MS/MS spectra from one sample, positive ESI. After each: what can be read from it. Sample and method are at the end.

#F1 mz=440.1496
(133.0648,100.0) C9H9O+
(179.0485,29.7)
(162.0219,21.3) C5H8NO3S+
(233.0598,12.5)
(134.0686,12.3)
(308.0913,10.0)
(105.0702,9.9) C8H9+
(136.0749,9.8) C8H10NO+
(120.0815,9.1) C8H10N+
(130.0508,7.6) C5H8NO3+
Interpretation: C19H26N3O7S+; most likely C19H25N3O7S as [M+H]+. No structure assigned. Likely class: Carboxylic acids and derivatives. Estimated probability 0.96. Observed at 3.4 min.
Structure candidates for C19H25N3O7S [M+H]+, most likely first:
18% O=C(O)CNC(=O)C(CS)NC(=O)CCC(NCC=Cc1ccc(O)cc1)C(=O)O (in silico)
13% NC(CCC(=O)NC(CSC(CC=O)c1ccccc1)C(=O)NCC(=O)O)C(=O)O
9% NC(CCC(=O)NC(CSCC=Cc1ccc(O)cc1)C(=O)NCC(=O)O)C(=O)O
60% something else

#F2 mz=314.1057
(161.0595,100.0) C10H9O2+
(133.0647,49.0) C9H9O+
(193.0863,21.6) C11H13O3+
(105.0701,17.2) C8H9+
(162.0632,10.1)
(143.0591,6.3)
(115.0543,4.9) C9H7+
(134.0677,4.6)
(194.0891,2.4)
(131.0487,1.8)
Interpretation: Ion formula C14H20NO5S+; adduct and structure open. Estimated probability 0.99. Observed at 3.1 min.

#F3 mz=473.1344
(473.1344,100.0) C18H25N4O9S+ precursor
(156.0771,93.8) C6H10N3O2+
(353.0921,67.4) C14H17N4O5S+
(254.1024,51.7) C12H16NO5+
(108.0448,38.5) C6H6NO+
(311.0808,37.9) C12H15N4O4S+
(318.0629,23.7) C10H14N4O6S+•
(156.0116,22.8) C6H6NO2S+
(218.0231,18.0)
(354.0947,16.1)
Interpretation: C18H25N4O9S+; most likely C18H24N4O9S as [M+H]+. No structure assigned. Likely class: Benzene and substituted derivatives. Estimated probability 0.98. Observed at 3.7 min.
Structure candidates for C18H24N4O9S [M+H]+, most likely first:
18% COc1cc(NS(=O)(=O)c2ccc(NC3OC(CO)C(O)C(O)C3O)cc2)nc(OC)n1 (in silico)
82% something else

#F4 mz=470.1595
(131.0492,100.0) C9H7O+
(163.0753,21.6) C10H11O2+
(179.0484,15.3)
(132.0526,11.4)
(162.0218,10.0) C5H8NO3S+
(308.0919,8.3)
(103.0543,7.8) C8H7+
(233.0585,6.7)
(130.0492,3.9)
(164.0791,2.4)
Interpretation: C20H28N3O8S+; most likely C20H27N3O8S as [M+H]+. No structure assigned. Likely class: Carboxylic acids and derivatives. Estimated probability 0.99. Observed at 3.6 min.
Structure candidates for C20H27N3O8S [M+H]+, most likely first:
23% COc1cc(C=CCSCC(NC(=O)CCC(N)C(=O)O)C(=O)NCC(=O)O)ccc1O
5% COc1cc(C=CCNC(CCC(=O)NC(CS)C(=O)NCC(=O)O)C(=O)O)ccc1O (in silico)
72% something else

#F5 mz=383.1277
(133.0652,100.0) C9H9O+
(136.0750,22.9) C8H10NO+
(130.0505,16.7) C5H8NO3+
(251.0698,15.9)
(105.0704,13.5) C8H9+
(122.0279,12.6) C3H8NO2S+
(134.0690,11.1)
(120.0819,9.4) C8H10N+
(188.0355,6.3)
(273.1435,6.1)
Interpretation: C17H23N2O6S+; most likely C17H22N2O6S as [M+H]+. No structure assigned. Likely class: Carboxylic acids and derivatives. Estimated probability 0.98. Observed at 3.5 min.
Structure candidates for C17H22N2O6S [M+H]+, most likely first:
19% O=C(CCC(NCC=Cc1ccc(O)cc1)C(=O)O)NC(CS)C(=O)O (in silico)
14% NC(CCC(=O)NC(CSCC=Cc1ccc(O)cc1)C(=O)O)C(=O)O
67% something else

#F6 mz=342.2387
(86.0969,100.0) C5H12N+
(229.1555,94.1) C11H21N2O3+
(185.1650,76.3) C10H21N2O+
(136.0762,39.4) C8H10NO+
(70.0665,25.0)
(231.1694,21.4)
(129.1026,17.5) C6H13N2O+
(132.1026,16.5) C6H14NO2+
(72.0816,16.1) C4H10N+
(230.1549,14.2) C15H20NO+
Interpretation: C17H32N3O4+; most likely C17H31N3O4 as [M+H]+. No structure assigned. Likely class: Carboxylic acids and derivatives. Estimated probability 0.96. Observed at 3.7 min.

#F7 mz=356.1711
(320.1490,100.0) C17H22NO5+ loss of 2 H2O
(120.0817,59.7) C8H10N+
(264.1218,57.9)
(338.1584,47.7)
(194.1179,36.5) C11H16NO2+
(132.0807,31.6) C9H10N+
(246.1119,24.4) C14H16NO3+
(136.0731,24.4)
(272.1281,22.8) C16H18NO3+ loss of CH8O4
(162.0910,18.7) C10H12NO+
Interpretation: C17H26NO7+; most likely C17H25NO7 as [M+H]+. No structure assigned. Likely class: Carboxylic acids and derivatives. Estimated probability 0.96. Observed at 3.3 min.

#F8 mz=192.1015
(192.1016,100.0) C11H14NO2+ precursor
(150.0917,36.2) C9H12NO+ loss of C2H2O
(134.0594,28.9) C8H8NO+ loss of C3H6O
(149.0836,24.5) C9H11NO+•
(108.0810,12.6) C7H10N+ loss of C4H4O2
(107.0731,8.5) C7H9N+•
(118.0395,6.2)
(135.0439,5.5) C8H7O2+ loss of C3H7N
(181.0754,5.0)
(174.0869,3.5)
Interpretation: Ion formula C11H14NO2+; adduct and structure open. Likely class: Pyridines and derivatives. Estimated probability 1.00. Observed at 2.8 min.

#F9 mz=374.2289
(185.1645,100.0) C10H21N2O+
(86.0969,88.0) C5H12N+
(162.0758,50.3) C6H12NO4+
(72.0826,20.7)
(116.0709,20.3) C5H10NO2+
(261.1438,16.3) C11H21N2O5+
(186.1678,10.9)
(110.0705,8.6) C5H8N3+
(84.0828,8.1)
(159.0921,7.0) C10H11N2+
Interpretation: C17H32N3O6+; most likely C17H31N3O6 as [M+H]+. No structure assigned. Estimated probability 0.94. Observed at 3.5 min.

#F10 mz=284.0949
(131.0493,100.0) C9H7O+
(103.0548,18.2) C8H7+
(163.0760,15.3) C10H11O2+
(132.0518,9.1)
(120.0822,2.1)
(104.0605,2.0)
(70.0659,1.5)
(86.0972,1.3)
(164.0801,1.2)
(107.0493,1.2)
Interpretation: Ion formula C13H18NO4S+; adduct and structure open. Likely class: Carboxylic acids and derivatives. Estimated probability 1.00. Observed at 2.9 min.

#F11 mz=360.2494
(86.0973,100.0) C5H12N+
(148.0967,88.0) C6H14NO3+
(185.1646,43.9) C10H21N2O+
(199.1820,26.4)
(130.0862,22.6) C6H12NO2+
(134.0802,22.1)
(201.1220,19.5)
(229.1550,16.9) C11H21N2O3+
(158.0804,14.4) C7H12NO3+
(247.1655,12.2) C11H23N2O4+
Interpretation: C17H34N3O5+; most likely C17H33N3O5 as [M+H]+. No structure assigned. Estimated probability 0.97. Observed at 3.6 min.

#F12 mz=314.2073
(215.1395,100.0) C10H19N2O3+ loss of C5H9NO
(70.0665,26.0)
(149.0578,21.1) C7H7N3O+•
(216.1426,8.8)
(105.0335,8.6) C7H5O+
(136.0765,8.3) C8H10NO+
(86.0971,6.4) C5H12N+
(110.0707,6.2) C5H8N3+
(72.0813,5.3) C4H10N+
(159.0889,4.8)
Interpretation: C15H28N3O4+; most likely C15H27N3O4 as [M+H]+. No structure assigned. Estimated probability 0.96. Observed at 3.0 min.
Structure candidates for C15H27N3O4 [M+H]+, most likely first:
19% Val-Val-Pro, CC(C)C(N)C(=O)NC(C(=O)N1CCCC1C(=O)O)C(C)C
14% Val-Pro-Val, CC(C)C(N)C(=O)N1CCCC1C(=O)NC(C(=O)O)C(C)C
5% Pro-Val-Val, CC(C)C(NC(=O)C(NC(=O)C1CCCN1)C(C)C)C(=O)O
62% something else

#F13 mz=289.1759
(158.0811,100.0) C7H12NO3+
(176.0923,62.9) C7H14NO4+
(86.0970,43.7) C5H12N+
(84.0459,38.0)
(102.0551,34.8) C4H8NO2+
(130.0861,8.4) C6H12NO2+
(159.0851,6.4)
(110.0712,5.4)
(120.0820,4.4)
(130.0529,4.3)
Interpretation: C13H25N2O5+; most likely C13H24N2O5 as [M+H]+. No structure assigned. Likely class: Carboxylic acids and derivatives. Estimated probability 0.99. Observed at 3.2 min.
Structure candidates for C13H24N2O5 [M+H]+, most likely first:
13% CCOC(=O)C(CCC(=O)O)NC(=O)C(N)C(C)CC (in silico)
87% something else

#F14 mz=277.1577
(104.0531,100.0) C4H10NS+
(178.0901,90.4) C7H16NO2S+ loss of C5H9NO
(161.0634,69.3) C7H13O2S+
(72.0819,23.6)
(130.0862,16.3) C6H12NO2+
(155.1173,14.2) C8H15N2O+
(120.0823,12.3)
(86.0968,10.0) C5H12N+
(162.0651,9.7)
(158.0821,9.7) C7H12NO3+
Interpretation: C12H25N2O3S+; most likely C12H24N2O3S as [M+H]+. No structure assigned. Likely class: Carboxylic acids and derivatives. Estimated probability 0.92. Observed at 3.5 min.
Structure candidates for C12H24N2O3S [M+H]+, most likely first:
22% CCOC(=O)C(CCSC)NC(=O)C(N)C(C)C
78% something else

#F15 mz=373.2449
(161.0916,100.0) C6H13N2O3+
(116.0712,61.5) C5H10NO2+
(177.0542,36.7) C10H9O3+
(185.1631,29.2)
(86.0981,28.9)
(163.0386,23.5) C9H7O3+
(144.0658,20.5) C6H10NO3+
(102.0553,20.2) C4H8NO2+
(145.0286,14.5) C9H5O2+
(215.1383,12.9) C10H19N2O3+
Interpretation: C17H33N4O5+; most likely C17H32N4O5 as [M+H]+. No structure assigned. Estimated probability 0.92. Observed at 3.1 min.

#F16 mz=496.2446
(496.2449,100.0) C27H34N3O6+ precursor
(425.1714,50.4) C23H25N2O6+ loss of C4H9N
(323.0918,16.4) C19H15O5+
(408.1447,14.9) C23H22NO6+ loss of C4H12N2
(112.1120,14.4) C7H14N+
(129.1380,13.6) C7H17N2+
(426.1757,13.4)
(479.2179,11.0) C27H31N2O6+ loss of NH3
(380.1487,6.4) C22H22NO5+
(407.1626,6.4)
Interpretation: C27H34N3O6+; most likely C27H33N3O6 as [M+H]+. No structure assigned. Estimated probability 0.94. Observed at 3.5 min.
Structure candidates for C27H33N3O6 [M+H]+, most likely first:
11% COc1ccc2cc1Oc1cc(cc(OC)c1O)C=CC(=O)NCCCCNCCCNC(=O)C=C2
9% COc1cc2cc(OC)c1C=CC(=O)NCCCCNCCCNC(=O)C=Cc1ccc(O)c(c1)O2
8% COc1c2ccc(c1OC)Oc1cc(ccc1O)C=CC(=O)NCCCNCCCCNC(=O)C=C2
72% something else

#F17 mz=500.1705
(161.0598,100.0) C10H9O2+
(193.0861,29.0) C11H13O3+
(133.0648,26.0) C9H9O+
(179.0487,14.9)
(162.0629,11.5)
(162.0222,9.6) C5H8NO3S+
(308.0912,9.4)
(105.0703,7.4) C8H9+
(233.0591,6.3)
(194.0892,3.3)
Interpretation: C21H30N3O9S+; most likely C21H29N3O9S as [M+H]+. No structure assigned. Likely class: Carboxylic acids and derivatives. Estimated probability 1.00. Observed at 3.6 min.
Structure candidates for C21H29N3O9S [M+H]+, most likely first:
43% S-sinapylglutathione, COc1cc(C=CCSCC(NC(=O)CCC(N)C(=O)O)C(=O)NCC(=O)O)cc(OC)c1O
6% sinapyl-glutathione, COc1cc(C=CCNC(CCC(=O)NC(CS)C(=O)NCC(=O)O)C(=O)O)cc(OC)c1O
51% something else

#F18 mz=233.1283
(143.0725,100.0) C10H9N+•
(132.0806,94.7) C9H10N+
(159.0917,77.9) C10H11N2+ tryptophan immonium
(130.0653,46.6) C9H8N+ indolylmethyl (quinolinium)
(144.0800,44.3) C10H10N+ loss of C3H7NO2
(174.0913,29.3) C11H12NO+ loss of C2H5NO
(142.0657,26.2) C10H8N+ loss of C3H9NO2
(146.0603,24.6) C9H8NO+ loss of C4H9NO
(118.0647,19.9) C8H8N+
(170.0591,13.1)
Interpretation: Neutral formula C13H16N2O2 ([M+H]+); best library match Tryptophan ethyl ester, SMILES CCOC(=O)C(N)Cc1c[nH]c2ccccc12. Belongs to Organic acids and derivatives > Carboxylic acids and derivatives. Observed at 3.7 min.

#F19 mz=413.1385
(131.0492,100.0) C9H7O+
(163.0757,17.2) C10H11O2+
(103.0550,10.2) C8H7+
(132.0528,9.7)
(251.0699,7.3)
(122.0270,6.2) C3H8NO2S+
(130.0497,5.7) C5H8NO3+
(234.0437,3.3) C8H12NO5S+
(188.0380,2.5) C7H10NO3S+
(164.0794,1.8)
Interpretation: Level 2: C18H24N2O7S | [M+H]+ | COc1cc(C=CCNC(CCC(=O)NC(CS)C(=O)O)C(=O)O)ccc1O. Observed at 3.6 min.

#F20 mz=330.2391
(187.1437,100.0) C9H19N2O2+
(86.0968,97.8) C5H12N+
(185.1647,66.0) C10H21N2O+
(186.0557,27.7)
(142.1232,23.2) C8H16NO+
(149.0595,20.7) C9H9O2+
(72.0822,16.1)
(217.1549,15.8) C10H21N2O3+
(315.1935,15.6)
(118.0858,14.7) C5H12NO2+
Interpretation: C16H32N3O4+; most likely C16H31N3O4 as [M+H]+. No structure assigned. Estimated probability 0.97. Observed at 3.4 min.
Structure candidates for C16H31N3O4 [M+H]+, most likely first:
8% Ile-Val-Val, CCC(C)C(N)C(=O)NC(C(=O)NC(C(=O)O)C(C)C)C(C)C
5% Leu-Val-Val, CC(C)CC(N)C(=O)NC(C(=O)NC(C(=O)O)C(C)C)C(C)C
87% something else

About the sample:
Source given for the study: food metagenome
Acquired on: maXis
Material: pineapple
Method: C18 RP-UHPLC, maXis Impact QTOF, positive mode
Extract: ethanol
Treatment: raw
Title: Qiime2 Metabolomics Plugin - Tutorial - Categorical Data
